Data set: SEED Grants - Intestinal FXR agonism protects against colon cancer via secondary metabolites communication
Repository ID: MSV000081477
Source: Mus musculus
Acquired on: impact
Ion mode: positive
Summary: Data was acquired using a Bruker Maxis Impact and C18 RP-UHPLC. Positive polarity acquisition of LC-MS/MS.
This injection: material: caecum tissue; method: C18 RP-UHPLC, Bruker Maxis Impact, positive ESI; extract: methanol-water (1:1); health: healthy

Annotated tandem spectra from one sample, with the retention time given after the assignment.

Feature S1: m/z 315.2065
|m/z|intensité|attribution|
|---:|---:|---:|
|131.0869|5||
|144.0870|4||
|145.0894|5||
|158.1025|4||
|171.0928|4||
|186.1164|12||
|187.1227|7|C12H15N2+|
|199.1241|32||
|200.1323|75||
|201.1349|6||
|212.1004|6||
|213.1386|24|C14H17N2+|
|214.1426|12||
|215.1438|4||
|225.1068|5||
|226.1099|20|C14H14N2O+•|
|227.1166|8|C14H15N2O+ (loss of C5H12O)|
|227.1528|37|C15H19N2+ (loss of C4H8O2)|
|228.1524|9||
|239.0964|4||
|241.1292|5||
|241.1694|42|C16H21N2+ (loss of C3H6O2)|
|242.1780|27|C16H22N2+•|
|243.1837|7||
|244.1232|16||
|245.1273|6||
|255.1121|4||
|256.1928|5||
|257.1246|5||
|258.1336|6||
|259.1430|100|C15H19N2O2+ (loss of C4H8)|
|260.1442|12||
|269.1318|4||
|300.1834|16|C18H24N2O2+•|
|301.1818|6||
|315.2071|65|precursor|
The ion is C19H27N2O2+. Confidence 0.99. Observed at 4.5 min.

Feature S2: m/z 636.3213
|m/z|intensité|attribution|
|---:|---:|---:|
|120.0780|19||
|129.1029|9||
|133.0987|11||
|148.1176|9||
|166.0869|67|C9H12NO2+|
|167.0878|24||
|171.1120|9||
|197.1383|8||
|201.1318|8||
|209.1295|15||
|213.1623|29||
|215.1475|9||
|225.1735|10||
|227.1396|9||
|241.1112|9||
|243.1772|15|C14H27OS+|
|248.1287|18|C14H18NO3+|
|255.1752|8||
|281.1860|10||
|295.2413|11|C22H31+|
|299.1362|8||
|319.2434|55|C21H35S+|
|335.2382|9|C21H35OS+|
|337.2523|100|C24H33O+|
|338.2577|11||
|347.0164|9||
|355.2672|12|C21H39O2S+|
|390.0604|8||
|394.2242|13|C18H36NO6S+|
|502.3317|86||
|503.3334|39||
|504.3361|14||
|518.3165|10||
|520.3406|29|C30H48O7+•|
|536.2338|9||
|598.4558|9||
Ion C33H50NO9S+, likely [M+H]+ of C33H49NO9S; structure open. Likely class: Steroids and steroid derivatives. Confidence 0.92. Observed at 5.1 min.
Ranked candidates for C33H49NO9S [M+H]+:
CC(CCC(=O)NC(Cc1ccccc1)C(=O)O)C1CCC2C3C(O)CC4CC(OS(=O)(=O)O)CCC4(C)C3CC(O)C12C (in silico): 0.16
CC(CCC(=O)NC(Cc1ccccc1)C(=O)O)C1CCC2C3C(O)CC4CC(O)CCC4(C)C3CC(OS(=O)(=O)O)C12C (in silico): 0.06
none of these: 0.78

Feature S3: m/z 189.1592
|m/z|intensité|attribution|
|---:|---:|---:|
|82.0665|4||
|84.0803|100|C5H10N+|
|85.0665|3||
|85.0831|5||
|86.0625|12||
|95.0543|3||
|96.0819|4||
|100.0730|3||
|102.0913|17|C5H12NO+ (loss of C4H9NO)|
|110.0598|5||
|112.1128|6|C7H14N+ (loss of C2H7NO2)|
|113.1136|5||
|114.0507|4||
|114.0908|21|C6H12NO+ (loss of C3H9NO)|
|115.0979|7||
|116.0693|6||
|130.0853|23|C6H12NO2+ (loss of C3H9N)|
|130.9969|4||
|131.0882|6||
|144.1381|43|C8H18NO+ (loss of CH3NO)|
|145.1388|8||
|149.0488|4||
|149.1026|5||
|168.0150|4||
|171.1141|4||
|171.1454|8||
|172.9523|9||
|189.1599|9|precursor|
The ion is C9H21N2O2+. Confidence 1.00. Observed at 0.2 min.

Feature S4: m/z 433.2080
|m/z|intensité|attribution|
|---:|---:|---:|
|144.0804|5|C10H10N+|
|146.0595|27|C9H8NO+|
|147.0631|3||
|159.0904|5||
|188.0704|100|C11H10NO2+|
|189.0734|15||
|205.0970|11|C11H13N2O2+|
Ion C21H29N4O6+, likely [M+H]+ of C21H28N4O6; structure open. Confidence 0.97. Observed at 0.9 min.

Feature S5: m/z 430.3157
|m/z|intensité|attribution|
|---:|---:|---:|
|85.0282|32|C4H5O2+|
|86.0312|7||
|109.0989|6||
|121.0661|7||
|135.1180|4||
|139.0597|4|C4H11O5+|
|139.1113|8|C9H15O+|
|143.1068|5|C8H15O2+|
|144.1021|17|C7H14NO2+|
|150.1399|5||
|152.0321|4||
|163.1446|5||
|167.1445|8||
|173.1041|5||
|177.1682|4||
|181.1623|4||
|185.1503|4||
|205.1977|23||
|215.1823|4||
|223.2112|13||
|233.1925|4||
|241.1440|6|C13H21O4+|
|251.1982|5||
|252.2022|4||
|255.1579|4|C14H23O4+|
|269.2116|8|C16H29O3+|
|287.2217|40|C16H31O4+|
|289.2288|5||
|312.9689|4||
|325.2388|16|C22H31NO+•|
|353.2329|8|C20H33O5+ (loss of C3H11NO)|
|358.0284|4||
|371.2433|4|C20H35O6+ (loss of C3H9N)|
|384.2961|7||
|398.1630|4||
|430.3152|100|precursor|
Fragments are those of a acylcarnitine. Mass fits CAR 16:1;O2, C23H43NO6, as [M+H]+. Observed at 5.2 min.

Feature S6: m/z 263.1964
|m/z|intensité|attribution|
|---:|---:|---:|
|86.0968|72|C5H12N+|
|87.0999|7||
|132.1014|100|C6H14NO2+|
|133.1036|9||
|182.1164|4||
|200.1278|21|C10H18NO3+ (loss of C2H9NO)|
|228.1235|4||
The ion is C12H27N2O4+. Confidence 1.00. Observed at 0.4 min.

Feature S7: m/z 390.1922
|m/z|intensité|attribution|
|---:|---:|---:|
|130.0648|5|C9H8N+|
|162.0296|3|C7H4N3O2+|
|163.0607|4|C7H7N4O+|
|165.0769|6|C7H9N4O+|
|191.0560|5|C8H7N4O2+|
|192.0639|16|C8H8N4O2+•|
|193.0716|100|C8H9N4O2+|
|194.0746|8||
|198.1275|13|C14H16N+|
|322.1296|38|C17H16N5O2+ (loss of C5H8)|
|323.1331|6||
|390.1920|14|precursor|
Roquefortine C, C22H23N5O2, [M+H]+, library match (level 2). SMILES C=CC(C)(C)C12CC3C(O)=NC(=Cc4cnc[nH]4)C(=O)N3C1Nc1ccccc12. Observed at 4.3 min.

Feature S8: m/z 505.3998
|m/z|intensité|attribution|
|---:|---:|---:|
|84.0810|3|C5H10N+|
|120.0750|3||
|129.1021|26|C6H13N2O+|
|130.0862|30|C6H12NO2+|
|131.0880|5||
|133.1025|3||
|135.1129|5|C5H15N2O2+|
|136.0759|6|C8H10NO+|
|145.1003|3|C11H13+|
|147.1127|44|C6H15N2O2+|
|161.1335|4||
|163.1466|4||
|191.1407|4||
|205.1564|3||
|213.1597|4|C11H21N2O2+|
|217.1939|4|C16H25+|
|219.1518|4||
|225.1618|3||
|227.1791|6|C17H23+|
|235.1451|6||
|247.1478|5|C19H19+|
|283.1435|9||
|323.2740|11||
|339.2716|3||
|341.2840|9|C24H37O+|
|342.2866|3||
|396.2931|4||
|397.2753|4||
|470.3683|4||
|487.3878|70|C30H51N2O3+ (loss of H2O)|
|488.3890|16||
|489.3677|5|C29H49N2O4+ (loss of CH4)|
|502.3141|12||
|503.3159|12||
|503.3817|15||
|505.3999|100|precursor|
Ion C30H53N2O4+, likely [M+H]+ of C30H52N2O4; structure open. Confidence 0.87. Observed at 5.2 min.
Ranked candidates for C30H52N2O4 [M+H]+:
N-epsilon-Lithocholyllysine, CC(CCC(=O)NCCCCC(N)C(=O)O)C1CCC2C3CCC4CC(O)CCC4(C)C3CCC12C: 0.09
CC(CCC(=O)NC(CCCCN)C(=O)O)C1CCC2C3CCC4CC(O)CCC4(C)C3CCC12C (in silico): 0.07
CC(CCC(=O)NC(CCCCN)C(=O)O)C1CCC2C3C(O)CC4CCCCC4(C)C3CCC12C (in silico): 0.04
none of these: 0.80

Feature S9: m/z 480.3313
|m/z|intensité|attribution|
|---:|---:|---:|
|106.0495|33|C3H8NO3+|
|119.0861|10|C9H11+|
|125.0959|9|C8H13O+|
|133.1018|14|C10H13+|
|135.1138|9||
|147.1160|14|C11H15+|
|149.1310|14||
|159.1184|13||
|161.1310|14||
|173.1313|11|C13H17+|
|175.1474|12|C13H19+|
|185.1320|11|C14H17+|
|187.1473|18|C14H19+|
|188.0887|21||
|189.1609|8||
|201.1640|10|C15H21+|
|203.1398|8||
|203.1804|8||
|211.1492|15||
|213.1620|16||
|214.1077|9|C10H16NO4+|
|215.1805|24||
|227.1774|8||
|229.1578|20|C16H21O+|
|229.1955|12|C17H25+|
|231.1735|10|C16H23O+|
|241.1930|9||
|243.2094|11|C18H27+|
|245.1873|9||
|297.2233|10||
|321.2579|68|C24H33+|
|322.2576|11|C16H36NO5+|
|339.2687|93|C24H35O+|
|340.2712|14||
|444.3098|100|C27H42NO4+ (loss of 2 H2O)|
|445.3124|25||
Ion C27H46NO6+, likely [M+H]+ of C27H45NO6; structure open. Confidence 0.97. Observed at 5.2 min.

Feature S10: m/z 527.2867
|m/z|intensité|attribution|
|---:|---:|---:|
|110.0729|5||
|118.0864|4||
|120.0807|83|C8H10N+|
|121.0833|10||
|136.0755|100|C8H10NO+|
|137.0782|5||
|219.1506|13||
|235.1441|54|C13H19N2O2+|
|236.1460|7||
|247.1423|3||
|263.1397|25|C14H19N2O3+|
|264.1389|3||
|265.1541|48|C14H21N2O3+|
|266.1577|8||
|283.1440|22|C17H19N2O2+|
|284.1465|6||
|311.1385|12|C18H19N2O3+|
|428.2151|3||
Ion C28H39N4O6+, likely [M+H]+ of C28H38N4O6; structure open. Confidence 1.00. Observed at 4.1 min.
Ranked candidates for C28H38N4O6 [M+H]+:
CC(C)C(N)C(=O)NC(Cc1ccc(O)cc1)C(=O)NC(Cc1ccccc1)C(=O)NC(C(=O)O)C(C)C (in silico): 0.19
none of these: 0.81

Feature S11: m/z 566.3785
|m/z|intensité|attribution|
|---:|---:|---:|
|113.0725|10||
|115.0866|10|C5H11N2O+|
|131.0863|6||
|133.0999|6|C10H13+|
|157.0808|6||
|159.0763|100|C6H11N2O3+|
|159.1142|15||
|160.0712|6|C5H10N3O3+|
|162.0543|6|C9H8NO2+|
|173.1318|10|C13H17+|
|176.1001|8||
|209.1317|8|C16H17+|
|213.1660|9||
|225.1643|9|C17H21+|
|227.1813|6||
|229.1603|12||
|235.1038|8||
|241.1254|8||
|241.1875|6||
|293.2269|9|C22H29+|
|309.2547|10||
|319.2415|29||
|335.1878|6||
|337.2511|68||
|338.2565|14||
|355.2612|33||
|356.2703|12||
|469.3413|14|C29H45N2O3+ (loss of CH7NO4)|
|470.3421|9||
|483.3138|8||
|495.3176|48|C27H45NO7+•|
|496.3270|11|C27H46NO7+ (loss of C3H6N2)|
|513.3325|71|C30H45N2O5+ (loss of 2 H2O + NH3)|
|514.3329|28||
|531.3508|9||
|564.3520|6||
Ion C30H52N3O7+, likely [M+H]+ of C30H51N3O7; structure open. Confidence 0.79. Observed at 4.3 min.

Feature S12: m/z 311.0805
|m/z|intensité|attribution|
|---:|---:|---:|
|92.0492|9|C6H6N+|
|108.0441|37|C6H6NO+|
|110.0590|3||
|127.0506|3||
|141.0527|6||
|154.0611|16|C6H8N3O2+|
|155.0682|7||
|156.0112|26|C6H6NO2S+|
|156.0762|100|C6H10N3O2+|
|157.0479|3||
|157.0792|9||
|173.0580|14|C9H7N3O+•|
|218.0225|9|C6H8N3O4S+ (loss of C6H7N)|
|230.0795|7||
|245.1035|16|C12H13N4O2+ (loss of H2O2S)|
|311.0795|16|precursor|
The ion is C12H15N4O4S+. Confidence 1.00. Observed at 3.8 min.

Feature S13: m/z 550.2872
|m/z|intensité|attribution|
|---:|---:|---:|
|116.0685|5||
|121.0777|4||
|126.0546|4||
|137.0712|25|C7H9N2O+|
|165.0666|4||
|167.0815|6|C8H11N2O2+|
|168.0652|12|C8H10NO3+|
|185.0921|51|C8H13N2O3+|
|186.0965|4||
|196.0614|10|C10H6N5+|
|197.0913|4||
|207.0770|48|C10H11N2O3+|
|208.0790|9||
|213.0870|20|C9H13N2O4+|
|225.0872|23|C10H13N2O4+|
|226.0889|3||
|229.1544|100|C11H21N2O3+|
|230.1568|12||
|248.1413|5||
|294.1443|43|C14H20N3O4+|
|295.1465|7||
|310.1389|5|C14H20N3O5+|
|322.1402|45|C15H20N3O5+|
|323.1424|6||
|324.1530|4||
|326.2076|42|C16H28N3O4+|
|327.2098|7||
|365.2166|4||
|419.1888|7||
|441.2365|21|C25H33N2O5+|
|442.2347|4|C24H32N3O5+|
|453.2340|8|C21H33N4O7+ (loss of C5H7NO)|
|454.2382|4||
|504.2822|6|C25H38N5O6+ (loss of CH2O2)|
|522.2938|3||
|550.2868|97|precursor|
Ion C26H40N5O8+, likely [M+H]+ of C26H39N5O8; structure open. Confidence 0.93. Observed at 3.1 min.

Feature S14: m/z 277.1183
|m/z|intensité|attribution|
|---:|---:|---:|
|77.0335|4||
|84.0452|14|C4H6NO+|
|103.0540|9|C8H7+|
|105.0724|4||
|116.9810|4||
|120.0804|100|C8H10N+|
|121.0399|4|C6H5N2O+|
|121.0803|4||
|122.1068|3||
|126.0778|4||
|130.0820|4||
|144.0750|3||
|146.0821|5||
|158.0607|7|C10H8NO+|
|163.1283|4||
|166.0919|3||
|166.8999|4||
|167.0807|23|C8H11N2O2+|
|168.0763|3||
|168.1400|3||
|175.0733|4||
|183.1091|3||
|186.0915|10|C12H12NO+ (loss of C2H5NO3)|
|190.0783|4||
|205.0313|4||
|217.1668|3||
|224.0756|4||
|230.0775|3||
|231.1104|3||
|233.0668|3||
|233.1007|4||
|233.1340|4||
|245.0328|5||
Ion C14H17N2O4+, likely [M+H]+ of C14H16N2O4; structure open. Confidence 0.96. Observed at 2.8 min.

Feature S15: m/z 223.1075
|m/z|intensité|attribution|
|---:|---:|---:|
|91.0597|4||
|93.0553|4|C3H9O3+|
|93.0694|6|C7H9+|
|103.0534|13|C8H7+|
|104.0554|7||
|107.0480|3||
|110.0325|5||
|112.1109|3||
|118.0425|3||
|120.0802|100|C8H10N+|
|121.0835|15||
|131.0748|3||
|132.0433|4||
|137.0462|20|C7H7NO2+•|
|137.0726|4||
|138.0567|4||
|144.0440|3||
|149.0021|4||
|153.0396|4||
|158.0971|6||
|159.1021|4||
|160.1076|4||
|177.1359|4||
|207.0532|3||
|219.0259|3||
|221.1311|6||
Ion C11H15N2O3+, likely [M+H]+ of C11H14N2O3; structure open. Confidence 0.92. Observed at 0.6 min.
Ranked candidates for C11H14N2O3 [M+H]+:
Glycyl-phenylalanine, NCC(=O)NC(Cc1ccccc1)C(=O)O: 0.10
none of these: 0.90

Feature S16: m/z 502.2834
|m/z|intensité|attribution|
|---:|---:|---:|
|107.0854|11|C8H11+|
|126.0212|52|C2H8NO3S+|
|133.1008|18|C10H13+|
|135.1156|18||
|145.0976|12||
|157.0991|17||
|159.1172|27|C12H15+|
|161.1325|30|C12H17+|
|173.1342|12||
|175.1126|10||
|185.1334|14||
|187.1509|12|C11H23S+|
|197.1316|11|C15H17+|
|199.1475|28|C15H19+|
|211.1481|12|C16H19+|
|213.1267|11|C15H17O+|
|213.1646|12||
|225.1637|11|C17H21+|
|229.1564|10||
|249.1618|15||
|253.2011|10||
|279.2080|15||
|281.1912|13||
|281.2263|68||
|282.2299|17||
|295.2440|23|C19H35S+|
|299.2339|24||
|300.1254|12|C14H22NO4S+|
|305.2287|44|C20H33S+|
|306.2326|10||
|323.2371|100|C23H31O+|
|324.2380|21||
|333.1257|11||
|341.2486|37||
|448.2513|31|C25H38NO4S+ (loss of 3 H2O)|
|466.2614|25|C25H40NO5S+ (loss of 2 H2O)|
Ion C25H44NO7S+, likely [M+H]+ of C25H43NO7S; structure open. Confidence 0.98. Observed at 3.7 min.
Ranked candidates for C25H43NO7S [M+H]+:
CC(CC(=O)NCCS(=O)(=O)O)C1CCC2C3C(O)C(O)C4CC(O)CCC4(C)C3CCC12C (in silico): 0.21
CC12CCC(O)CC1CC(O)C1C2CC(O)C2(C)C(CCCC(=O)NCCS(=O)(=O)O)CCC12: 0.05
CC(CC(=O)NCCS(=O)(=O)O)C1CCC2C3C(O)CC4CC(O)CCC4(C)C3CC(O)C12C: 0.03
none of these: 0.71

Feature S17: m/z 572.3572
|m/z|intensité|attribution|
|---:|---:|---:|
|107.0828|4||
|110.0787|4||
|120.0903|5||
|123.0445|6|C7H7O2+|
|124.0466|5||
|136.0754|47|C8H10NO+|
|147.0441|8|C9H7O2+|
|159.1401|4||
|165.0544|74|C9H9O3+|
|165.0907|4|C10H13O2+|
|177.1254|5||
|182.0813|100|C9H12NO3+|
|183.0854|11||
|187.1459|5||
|199.1473|9|C15H19+|
|209.1317|5|C16H17+|
|211.1539|5||
|264.1282|6||
|265.1914|5||
|319.2358|8||
|337.2509|26|C24H33O+|
|338.2553|5||
|344.2665|6||
|355.2601|10||
|356.2704|7||
|373.2654|4||
|429.2316|6||
|447.2367|9|C25H35O7+|
|465.2470|7||
|466.2455|4||
|483.2598|13|C28H37NO6+•|
|518.3229|12|C30H46O7+•|
|534.3273|5||
|536.3335|6|C33H46NO5+ (loss of 2 H2O)|
|537.3488|4||
|554.3401|4||
Ion C33H50NO7+, likely [M+H]+ of C33H49NO7; structure open. Likely class: Steroids and steroid derivatives. Confidence 0.94. Observed at 4.8 min.

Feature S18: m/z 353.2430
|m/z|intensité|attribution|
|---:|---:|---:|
|134.1071|4||
|174.1274|3||
|180.1628|5||
|201.0810|3||
|231.1744|3||
|267.1229|3||
|288.2181|3||
|289.2258|8|C18H29N2O+ (loss of CH2O2 + H2O)|
|317.2213|46|C19H29N2O2+ (loss of 2 H2O)|
|318.2208|3||
|319.2234|3||
|335.2310|91|C19H31N2O3+ (loss of H2O)|
|336.2330|14||
|353.2418|100|precursor|
Ion C19H33N2O4+, likely [M+H]+ of C19H32N2O4; structure open. Likely class: Fatty Acyls. Confidence 0.91. Observed at 3.9 min.
